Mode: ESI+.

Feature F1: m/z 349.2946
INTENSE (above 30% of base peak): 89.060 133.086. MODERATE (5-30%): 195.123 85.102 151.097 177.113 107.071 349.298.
Likely formula C19H40O5 ([M+H]+, ion C19H41O5+). Class: Organooxygen compounds. RT = 10.8 min.
Peaks: 85.102 C6H13+ | 107.071 C4H11O3+ | 151.097 C6H15O4+ | 195.123 C8H19O5+ | 349.298 C19H41O5+ (precursor)
Chance of each structure for C19H40O5 [M+H]+: 2-[2-[2-(2-undecoxyethoxy)ethoxy]ethoxy]ethanol, CCCCCCCCCCCOCCOCCOCCOCCO, p=0.43 | 2-[2-[2-[2-(3-methyldecoxy)ethoxy]ethoxy]ethoxy]ethanol, CCCCCCCC(C)CCOCCOCCOCCOCCO, p=0.06 | 2-[2-[2-[2-(2-methyldecoxy)ethoxy]ethoxy]ethoxy]ethanol, CCCCCCCCC(C)COCCOCCOCCOCCO, p=0.05 | 2-[2-[2-[2-(9-methyldecoxy)ethoxy]ethoxy]ethoxy]ethanol, CC(C)CCCCCCCCOCCOCCOCCOCCO, p=0.04 | 2-[2-[2-[2-(4-methyldecoxy)ethoxy]ethoxy]ethoxy]ethanol, CCCCCCC(C)CCCOCCOCCOCCOCCO, p=0.03 | not listed, p=0.39

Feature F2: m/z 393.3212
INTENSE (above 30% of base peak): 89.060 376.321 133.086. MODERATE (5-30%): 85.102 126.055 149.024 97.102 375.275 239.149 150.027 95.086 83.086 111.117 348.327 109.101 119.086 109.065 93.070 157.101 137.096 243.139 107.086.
The ion is C21H45O6+. This ion alone may not settle the call. RT = 10.7 min.
Peaks: 83.086 C6H11+ | 85.102 C6H13+ | 93.070 C7H9+ | 95.086 C7H11+ | 97.102 C7H13+ | 107.086 C8H11+ | 109.065 C7H9O+ | 109.101 C8H13+ | 111.117 C8H15+ | 119.086 C9H11+ | 137.096 C9H13O+ | 157.101 C12H13+

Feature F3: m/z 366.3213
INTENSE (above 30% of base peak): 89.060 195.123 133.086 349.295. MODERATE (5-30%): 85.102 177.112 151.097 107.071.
Likely formula C19H40O5 ([M+NH4]+, ion C19H44NO5+). Class: Organooxygen compounds. RT = 10.8 min.
Peaks: 85.102 C6H13+ | 107.071 C4H11O3+ | 151.097 C6H15O4+ | 195.123 C8H19O5+ | 349.295 C19H41O5+ (NH3 lost)
Chance of each structure for C19H40O5 [M+NH4]+: 2-[2-[2-(2-undecoxyethoxy)ethoxy]ethoxy]ethanol, CCCCCCCCCCCOCCOCCOCCOCCO, p=0.49 | not listed, p=0.51

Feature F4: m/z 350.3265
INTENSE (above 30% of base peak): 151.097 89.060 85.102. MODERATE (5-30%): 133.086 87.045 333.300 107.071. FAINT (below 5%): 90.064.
Likely formula C19H40O4 ([M+NH4]+, ion C19H44NO4+). Class: Organooxygen compounds. RT = 10.8 min.
Peaks: 85.102 C6H13+ | 87.045 C4H7O2+ | 107.071 C4H11O3+ | 151.097 C6H15O4+ | 333.300 C19H41O4+ (NH3 lost)
Chance of each structure for C19H40O4 [M+NH4]+: 2-[2-(2-tridecoxyethoxy)ethoxy]ethanol, CCCCCCCCCCCCCOCCOCCOCCO, p=0.46 | 2-[2-[2-(11-methyldodecoxy)ethoxy]ethoxy]ethanol, CC(C)CCCCCCCCCCOCCOCCOCCO, p=0.05 | CCCCCCCCCCCCOCCCOCCOCCO (in silico), p=0.03 | not listed, p=0.46

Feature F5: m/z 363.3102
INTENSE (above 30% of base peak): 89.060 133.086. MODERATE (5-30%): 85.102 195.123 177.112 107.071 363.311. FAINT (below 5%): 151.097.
The ion is C20H43O5+. Class: Organooxygen compounds. RT = 10.9 min.
Peaks: 85.102 C6H13+ | 107.071 C4H11O3+ | 151.097 C6H15O4+ | 195.123 C8H19O5+ | 363.311 C20H43O5+ (precursor)

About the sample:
Source given for the study: environmental samples
Acquired on: Q Exactive
Preparation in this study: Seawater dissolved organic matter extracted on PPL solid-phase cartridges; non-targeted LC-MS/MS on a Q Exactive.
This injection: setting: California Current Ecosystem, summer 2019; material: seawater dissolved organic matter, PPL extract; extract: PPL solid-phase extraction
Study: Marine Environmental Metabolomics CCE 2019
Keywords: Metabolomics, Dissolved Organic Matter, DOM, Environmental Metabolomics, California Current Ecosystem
